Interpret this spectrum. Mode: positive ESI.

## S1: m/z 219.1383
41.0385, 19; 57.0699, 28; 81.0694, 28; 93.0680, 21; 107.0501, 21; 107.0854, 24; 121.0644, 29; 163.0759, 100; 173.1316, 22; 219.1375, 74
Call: The ion is C14H19O2+. Confidence 0.99.
Peak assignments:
41.0385: C3H5+
57.0699: C4H9+
81.0694: C6H9+
107.0501: C7H7O+
107.0854: C8H11+
121.0644: C8H9O+ (loss of C6H10O)
163.0759: C10H11O2+ (loss of C4H8)
173.1316: C13H17+ (loss of CH2O2)
219.1375: C14H19O2+ (precursor)

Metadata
Sample origin: Homo sapiens
Mass spectrometer: 6545 Q-TOF LC/MS
Sample metadata: dose: 30 uL injection
Project: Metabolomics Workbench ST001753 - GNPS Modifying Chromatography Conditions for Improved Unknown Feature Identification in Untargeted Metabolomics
Tags: GNPS
